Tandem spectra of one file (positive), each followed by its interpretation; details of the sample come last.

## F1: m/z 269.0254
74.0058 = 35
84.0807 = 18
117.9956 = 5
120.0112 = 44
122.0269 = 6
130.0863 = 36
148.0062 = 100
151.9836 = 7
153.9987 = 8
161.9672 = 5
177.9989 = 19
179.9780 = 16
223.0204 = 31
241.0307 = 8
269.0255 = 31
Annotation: C7H13N2O5S2+; most likely C7H12N2O5S2 as [M+H]+. No structure assigned. Likely class: Carboxylic acids and derivatives. (p = 0.98). It comes off at 2.3 min.
Peaks: m/z 269.0255 precursor; m/z 241.0307 C6H13N2O4S2+ (CO lost); m/z 223.0204 C6H11N2O3S2+ (CH2O2 lost); m/z 179.9780 C4H6NO3S2+ (C3H7NO2 lost); m/z 177.9989 C5H8NO2S2+ (C2H5NO3 lost); m/z 161.9672 C4H4NO2S2+; m/z 153.9987 C3H8NO2S2+; m/z 151.9836 C3H6NO2S2+; m/z 148.0062 C4H6NO3S+; m/z 130.0863 C6H12NO2+; m/z 122.0269 C3H8NO2S+; m/z 120.0112 C3H6NO2S+; m/z 117.9956 C3H4NO2S+; m/z 84.0807 C5H10N+; m/z 74.0058 C2H4NS+
Possible structures for C7H12N2O5S2 [M+H]+ (probability): NC(CSSCC(NC=O)C(=O)O)C(=O)O (in silico) (16%); none of these (84%)

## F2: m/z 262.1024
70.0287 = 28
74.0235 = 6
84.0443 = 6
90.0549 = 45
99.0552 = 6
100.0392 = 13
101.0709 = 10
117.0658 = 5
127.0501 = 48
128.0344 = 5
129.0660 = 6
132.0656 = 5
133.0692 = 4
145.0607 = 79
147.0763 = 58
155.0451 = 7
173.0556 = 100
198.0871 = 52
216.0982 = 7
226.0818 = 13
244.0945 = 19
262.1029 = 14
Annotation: C9H16N3O6+; most likely C9H15N3O6 as [M+H]+. No structure assigned. (p = 1.00). It comes off at 2.3 min.
Peaks: m/z 262.1029 precursor; m/z 226.0818 C9H12N3O4+ (2 H2O lost); m/z 216.0982 C8H14N3O4+ (CH2O2 lost); m/z 198.0871 C8H12N3O3+ (CH2O2 + H2O lost); m/z 173.0556 C6H9N2O4+ (C3H7NO2 lost); m/z 155.0451 C6H7N2O3+; m/z 147.0763 C5H11N2O3+; m/z 145.0607 C5H9N2O3+; m/z 132.0656 C5H10NO3+; m/z 129.0660 C5H9N2O2+; m/z 128.0344 C5H6NO3+; m/z 127.0501 C5H7N2O2+; m/z 117.0658 C4H9N2O2+; m/z 101.0709 C4H9N2O+; m/z 100.0392 C4H6NO2+; m/z 99.0552 C4H7N2O+; m/z 90.0549 C3H8NO2+; m/z 84.0443 C4H6NO+; m/z 74.0235 C2H4NO2+; m/z 70.0287 C3H4NO+
Possible structures for C9H15N3O6 [M+H]+ (probability): CC(NC(=O)CNC(=O)CC(N)C(=O)O)C(=O)O (in silico) (7%); Asp-Gly-Ala, CC(NC(=O)CNC(=O)C(N)CC(=O)O)C(=O)O (5%); none of these (88%)

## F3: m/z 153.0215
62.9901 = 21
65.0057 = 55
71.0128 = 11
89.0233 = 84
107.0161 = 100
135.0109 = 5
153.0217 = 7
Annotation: C4H9O4S+; most likely C4H8O4S as [M+H]+. No structure assigned. (p = 0.99). It comes off at 2.2 min.
Peaks: m/z 153.0217 precursor; m/z 135.0109 C4H7O3S+ (H2O lost); m/z 107.0161 C3H7O2S+ (CH2O2 lost); m/z 89.0233 C3H5O3+ (CH4OS lost); m/z 71.0128 C3H3O2+ (CH6O2S lost); m/z 65.0057 CH5OS+ (C3H4O3 lost); m/z 62.9901 CH3OS+ (C3H6O3 lost)
Possible structures for C4H8O4S [M+H]+ (probability): 2-hydroxy-3-methylsulfinylpropanoic acid, C[S+]([O-])CC(O)C(=O)O (in silico) (20%); 3-Hydroxy-3-(methyl-sulphinyl)-propanoic acid, C[S+]([O-])C(O)CC(=O)O (5%); none of these (75%)

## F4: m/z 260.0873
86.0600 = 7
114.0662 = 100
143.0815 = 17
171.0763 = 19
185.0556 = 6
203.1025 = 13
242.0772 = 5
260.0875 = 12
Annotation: Ion formula probably C9H14N3O6+. (p = 0.78). It comes off at 2.2 min.
Peaks: m/z 260.0875 precursor; m/z 242.0772 C9H12N3O5+ (H2O lost); m/z 185.0556 C7H9N2O4+ (C2H5NO2 lost); m/z 171.0763 C7H11N2O3+ (C2H3NO3 lost); m/z 143.0815 C6H11N2O2+; m/z 114.0662 C4H8N3O+; m/z 86.0600 C4H8NO+

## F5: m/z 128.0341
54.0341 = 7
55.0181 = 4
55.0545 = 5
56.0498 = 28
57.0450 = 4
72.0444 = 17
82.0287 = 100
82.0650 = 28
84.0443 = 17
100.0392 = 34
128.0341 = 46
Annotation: Composition C5H6NO3+; not identified further. (p = 0.99). It comes off at 2.3 min.
Peaks: m/z 128.0341 precursor; m/z 100.0392 C4H6NO2+ (CO lost); m/z 84.0443 C4H6NO+ (CO2 lost); m/z 82.0287 C4H4NO+ (CH2O2 lost); m/z 72.0444 C3H6NO+ (C2O2 lost); m/z 56.0498 C3H6N+ (C2O3 lost); m/z 55.0181 C3H3O+ (C2H3NO2 lost); m/z 54.0341 C3H4N+ (C2H2O3 lost)

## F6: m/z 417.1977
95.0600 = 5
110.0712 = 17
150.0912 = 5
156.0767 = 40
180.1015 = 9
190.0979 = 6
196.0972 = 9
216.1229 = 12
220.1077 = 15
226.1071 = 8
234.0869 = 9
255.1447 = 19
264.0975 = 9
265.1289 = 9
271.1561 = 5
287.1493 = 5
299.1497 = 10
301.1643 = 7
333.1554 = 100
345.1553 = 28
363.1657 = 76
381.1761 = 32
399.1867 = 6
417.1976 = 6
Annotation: C17H29N4O8+; most likely C17H28N4O8 as [M+H]+. No structure assigned. Likely class: Carboxylic acids and derivatives. (p = 0.96). It comes off at 2.4 min.
Peaks: m/z 417.1976 precursor; m/z 399.1867 C17H27N4O7+ (H2O lost); m/z 381.1761 C17H25N4O6+ (2 H2O lost); m/z 363.1657 C17H23N4O5+ (3 H2O lost); m/z 301.1643 C15H25O6+; m/z 271.1561 C15H19N4O+; m/z 255.1447 C11H19N4O3+; m/z 226.1071 C11H16NO4+; m/z 220.1077 C11H14N3O2+; m/z 216.1229 C10H18NO4+; m/z 196.0972 C10H14NO3+; m/z 190.0979 C10H12N3O+; m/z 180.1015 C10H14NO2+; m/z 156.0767 C6H10N3O2+; m/z 150.0912 C9H12NO+; m/z 110.0712 C5H8N3+; m/z 95.0600 C5H7N2+
Possible structures for C17H28N4O8 [M+H]+ (probability): CC(C)C(NCC(=O)C(O)C(O)C(O)CO)C(=O)NC(Cc1cnc[nH]1)C(=O)O (in silico) (9%); CC(C)C(NCC1(O)OCC(O)C(O)C1O)C(=O)NC(Cc1cnc[nH]1)C(=O)O (8%); CC(C)C(NCC1(O)OC(CO)C(O)C1O)C(=O)NC(Cc1cnc[nH]1)C(=O)O (6%); none of these (77%)

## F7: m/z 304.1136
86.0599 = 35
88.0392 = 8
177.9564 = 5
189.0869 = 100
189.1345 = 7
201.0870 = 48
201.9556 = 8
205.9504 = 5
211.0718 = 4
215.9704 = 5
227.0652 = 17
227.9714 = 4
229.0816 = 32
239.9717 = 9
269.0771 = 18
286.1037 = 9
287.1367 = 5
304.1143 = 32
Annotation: C11H18N3O7+; most likely C11H17N3O7 as [M+H]+. No structure assigned. (p = 0.77). It comes off at 2.3 min.
Peaks: m/z 304.1143 precursor; m/z 286.1037 C11H16N3O6+ (H2O lost); m/z 269.0771 C11H13N2O6+ (H2O + NH3 lost); m/z 229.0816 C9H13N2O5+ (C2H5NO2 lost); m/z 227.0652 C9H11N2O5+ (C2H7NO2 lost); m/z 211.0718 C9H11N2O4+ (C2H7NO3 lost); m/z 201.0870 C8H13N2O4+; m/z 189.0869 C7H13N2O4+; m/z 88.0392 C3H6NO2+; m/z 86.0599 C4H8NO+
Possible structures for C11H17N3O7 [M+H]+ (probability): NC(CC(=O)O)C(=O)N1CCC(O)C1C(=O)NCC(=O)O (in silico) (9%); NC(CC(=O)O)C(=O)NCC(=O)N1CC(O)CC1C(=O)O (in silico) (4%); none of these (87%)

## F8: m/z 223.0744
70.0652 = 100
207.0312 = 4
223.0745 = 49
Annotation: C7H15N2O4S+; most likely C7H14N2O4S as [M+H]+. No structure assigned. Likely class: Carboxylic acids and derivatives. (p = 0.92). It comes off at 2.3 min.
Peaks: m/z 223.0745 precursor; m/z 70.0652 C4H8N+
Possible structures for C7H14N2O4S [M+H]+ (probability): 2-(pyrrolidine-2-carbonylamino)ethanesulfonic acid, O=C(NCCS(=O)(=O)O)C1CCCN1 (44%); none of these (56%)

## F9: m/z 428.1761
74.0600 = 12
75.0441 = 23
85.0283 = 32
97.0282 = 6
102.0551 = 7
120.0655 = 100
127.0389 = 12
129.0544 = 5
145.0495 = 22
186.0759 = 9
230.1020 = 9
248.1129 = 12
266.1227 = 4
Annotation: Composition C16H30NO12+; not identified further. Likely class: Organooxygen compounds. (p = 0.99). It comes off at 2.1 min.
Peaks: m/z 266.1227 C10H20NO7+; m/z 248.1129 C10H18NO6+; m/z 230.1020 C10H16NO5+; m/z 186.0759 C8H12NO4+; m/z 145.0495 C6H9O4+; m/z 129.0544 C6H9O3+; m/z 127.0389 C6H7O3+; m/z 120.0655 C4H10NO3+; m/z 102.0551 C4H8NO2+; m/z 97.0282 C5H5O2+; m/z 85.0283 C4H5O2+; m/z 75.0441 C3H7O2+; m/z 74.0600 C3H8NO+

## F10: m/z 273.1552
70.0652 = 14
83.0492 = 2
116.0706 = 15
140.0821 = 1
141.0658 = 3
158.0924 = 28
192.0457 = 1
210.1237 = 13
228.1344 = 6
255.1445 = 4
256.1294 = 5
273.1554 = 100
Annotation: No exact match. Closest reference: a known compound, Cc1[nH]c(NCCCC(N)C(=O)O)nc1O ([M+H]+ 229.1295), shifted by +44.0262 (+C2H4O). That gives C11H20N4O4 ([M+H]+). The link is tentative. It comes off at 2.2 min.
Peaks: m/z 273.1554 precursor; m/z 256.1294 C11H18N3O4+ (NH3 lost); m/z 255.1445 C11H19N4O3+ (H2O lost); m/z 228.1344 C10H18N3O3+ (CH3NO lost); m/z 210.1237 C10H16N3O2+ (CH5NO2 lost); m/z 158.0924 C6H12N3O2+; m/z 116.0706 C5H10NO2+; m/z 70.0652 C4H8N+

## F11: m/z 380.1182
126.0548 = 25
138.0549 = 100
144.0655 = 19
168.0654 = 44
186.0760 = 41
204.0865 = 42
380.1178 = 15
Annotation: Composition C14H22NO11+; not identified further. Likely class: Organooxygen compounds. (p = 0.99). It comes off at 2.3 min.
Peaks: m/z 380.1178 precursor; m/z 204.0865 C8H14NO5+; m/z 186.0760 C8H12NO4+; m/z 168.0654 C8H10NO3+; m/z 144.0655 C6H10NO3+; m/z 138.0549 C7H8NO2+; m/z 126.0548 C6H8NO2+

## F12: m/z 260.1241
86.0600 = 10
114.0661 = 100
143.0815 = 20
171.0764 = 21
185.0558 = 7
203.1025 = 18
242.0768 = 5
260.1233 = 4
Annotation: C10H18N3O5+; most likely C10H17N3O5 as [M+H]+. No structure assigned. (p = 0.74). It comes off at 2.2 min.
Peaks: m/z 260.1233 precursor; m/z 203.1025 C8H15N2O4+ (C2H3NO lost); m/z 185.0558 C7H9N2O4+ (C3H9NO lost); m/z 171.0764 C7H11N2O3+ (C3H7NO2 lost); m/z 143.0815 C6H11N2O2+; m/z 114.0661 C4H8N3O+; m/z 86.0600 C4H8NO+

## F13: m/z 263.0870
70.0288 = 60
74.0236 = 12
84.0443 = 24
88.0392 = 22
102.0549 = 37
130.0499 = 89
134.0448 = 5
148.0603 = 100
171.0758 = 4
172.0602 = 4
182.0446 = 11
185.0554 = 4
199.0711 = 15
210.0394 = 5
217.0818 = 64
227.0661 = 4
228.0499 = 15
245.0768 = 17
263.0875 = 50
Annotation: C9H15N2O7+; most likely C9H14N2O7 as [M+H]+. No structure assigned. (p = 1.00). It comes off at 2.1 min.
Peaks: m/z 263.0875 precursor; m/z 245.0768 C9H13N2O6+ (H2O lost); m/z 228.0499 C9H10NO6+ (H2O + NH3 lost); m/z 227.0661 C9H11N2O5+ (2 H2O lost); m/z 217.0818 C8H13N2O5+ (CH2O2 lost); m/z 210.0394 C9H8NO5+ (2 H2O + NH3 lost); m/z 199.0711 C8H11N2O4+ (CH2O2 + H2O lost); m/z 185.0554 C7H9N2O4+ (C2H6O3 lost); m/z 182.0446 C8H8NO4+ (CH7NO3 lost); m/z 172.0602 C7H10NO4+ (C2H5NO3 lost); m/z 171.0758 C7H11N2O3+ (C2H4O4 lost); m/z 148.0603 C5H10NO4+; m/z 134.0448 C4H8NO4+; m/z 130.0499 C5H8NO3+; m/z 102.0549 C4H8NO2+; m/z 88.0392 C3H6NO2+; m/z 84.0443 C4H6NO+; m/z 74.0236 C2H4NO2+; m/z 70.0288 C3H4NO+
Possible structures for C9H14N2O7 [M+H]+ (probability): beta-Asp-Glu, NC(CC(=O)NC(CCC(=O)O)C(=O)O)C(=O)O (28%); Asp-Glu, NC(CC(=O)O)C(=O)NC(CCC(=O)O)C(=O)O (4%); none of these (68%)

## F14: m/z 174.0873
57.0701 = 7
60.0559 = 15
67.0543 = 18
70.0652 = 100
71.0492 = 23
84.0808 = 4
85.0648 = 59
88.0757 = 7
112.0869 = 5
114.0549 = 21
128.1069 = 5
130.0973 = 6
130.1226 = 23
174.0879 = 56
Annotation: C6H12N3O3+; most likely C6H11N3O3 as [M+H]+. No structure assigned. (p = 0.87). It comes off at 2.2 min.
Peaks: m/z 174.0879 precursor; m/z 130.0973 C5H12N3O+ (CO2 lost); m/z 114.0549 C5H8NO2+ (CH4N2O lost); m/z 112.0869 C5H10N3+ (CH2O3 lost); m/z 88.0757 C4H10NO+ (C2H2N2O2 lost); m/z 85.0648 C5H9O+ (CH3N3O2 lost); m/z 84.0808 C5H10N+ (CH2N2O3 lost); m/z 71.0492 C4H7O+; m/z 70.0652 C4H8N+; m/z 67.0543 C5H7+; m/z 57.0701 C4H9+
Possible structures for C6H11N3O3 [M+H]+ (probability): 2-oxoarginine, N=C(N)NCCCC(=O)C(=O)O (38%); 5-(hydrazinylmethylideneamino)-2-oxopentanoic acid, NN=CNCCCC(=O)C(=O)O (6%); none of these (56%)

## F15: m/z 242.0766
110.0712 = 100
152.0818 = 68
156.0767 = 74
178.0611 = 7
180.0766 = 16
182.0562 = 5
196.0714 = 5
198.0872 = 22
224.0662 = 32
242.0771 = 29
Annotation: C9H12N3O5+; most likely C9H11N3O5 as [M+H]+. No structure assigned. Likely class: Carboxylic acids and derivatives. (p = 0.99). It comes off at 2.1 min.
Peaks: m/z 242.0771 precursor; m/z 224.0662 C9H10N3O4+ (H2O lost); m/z 198.0872 C8H12N3O3+ (CO2 lost); m/z 196.0714 C8H10N3O3+ (CH2O2 lost); m/z 182.0562 C7H8N3O3+ (C2H4O2 lost); m/z 180.0766 C8H10N3O2+ (CH2O3 lost); m/z 178.0611 C8H8N3O2+ (CH2O2 + H2O lost); m/z 156.0767 C6H10N3O2+ (C3H2O3 lost); m/z 152.0818 C7H10N3O+ (C2H2O4 lost); m/z 110.0712 C5H8N3+
Possible structures for C9H11N3O5 [M+H]+ (probability): O=C(O)CC(=O)NC(Cc1cnc[nH]1)C(=O)O (in silico) (22%); none of these (78%)

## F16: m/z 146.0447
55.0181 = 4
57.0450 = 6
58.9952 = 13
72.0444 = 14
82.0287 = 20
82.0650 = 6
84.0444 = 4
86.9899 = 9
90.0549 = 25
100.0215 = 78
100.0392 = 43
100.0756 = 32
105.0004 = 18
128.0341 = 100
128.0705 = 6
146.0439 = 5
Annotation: Composition C5H8NO4+; not identified further. (p = 1.00). It comes off at 2.3 min.
Peaks: m/z 146.0439 precursor; m/z 128.0341 C5H6NO3+ (H2O lost); m/z 100.0392 C4H6NO2+ (CH2O2 lost); m/z 90.0549 C3H8NO2+ (C2O2 lost); m/z 84.0444 C4H6NO+ (CH2O3 lost); m/z 82.0287 C4H4NO+ (CH2O2 + H2O lost); m/z 72.0444 C3H6NO+ (C2H2O3 lost); m/z 55.0181 C3H3O+ (C2H5NO3 lost)
Possible structures for C5H7NO4 [M+H]+ (probability): 2-iminopentanedioic acid, N=C(CCC(=O)O)C(=O)O (14%); none of these (86%)

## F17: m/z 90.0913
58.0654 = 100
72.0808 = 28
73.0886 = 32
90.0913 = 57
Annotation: C4H12NO+; most likely C4H11NO as [M+H]+. No structure assigned. (p = 0.96). It comes off at 2.3 min.
Peaks: m/z 90.0913 precursor; m/z 72.0808 C4H10N+ (H2O lost); m/z 58.0654 C3H8N+ (CH4O lost)
Possible structures for C4H11NO [M+H]+ (probability): Diethylhydroxylamine, CCN(O)CC (23%); none of these (77%)

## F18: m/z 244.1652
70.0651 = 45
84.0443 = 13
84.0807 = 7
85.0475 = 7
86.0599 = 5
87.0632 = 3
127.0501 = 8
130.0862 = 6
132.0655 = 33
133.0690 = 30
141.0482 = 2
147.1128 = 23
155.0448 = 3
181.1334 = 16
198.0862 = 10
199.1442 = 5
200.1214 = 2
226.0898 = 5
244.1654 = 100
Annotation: C11H22N3O3+; most likely C11H21N3O3 as [M+H]+. No structure assigned. Likely class: Carboxylic acids and derivatives. (p = 0.98). It comes off at 2.3 min.
Peaks: m/z 244.1654 precursor; m/z 199.1442 C10H19N2O2+ (CH3NO lost); m/z 181.1334 C10H17N2O+ (CH5NO2 lost); m/z 147.1128 C6H15N2O2+ (C5H7NO lost); m/z 132.0655 C5H10NO3+; m/z 130.0862 C6H12NO2+; m/z 127.0501 C5H7N2O2+; m/z 86.0599 C4H8NO+; m/z 84.0807 C5H10N+; m/z 84.0443 C4H6NO+; m/z 70.0651 C4H8N+
Possible structures for C11H21N3O3 [M+H]+ (probability): N6-Prolyl-Lysine, NC(CCCCNC(=O)C1CCCN1)C(=O)O (49%); prolyllysine, NCCCCC(NC(=O)C1CCCN1)C(=O)O (7%); none of these (44%)

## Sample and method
Species: Homo sapiens
Treatment: smokers
Material: urine
Method: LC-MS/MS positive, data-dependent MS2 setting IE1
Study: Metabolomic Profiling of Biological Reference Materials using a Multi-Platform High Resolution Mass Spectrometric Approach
Tags: Metabolomics, Biofluid
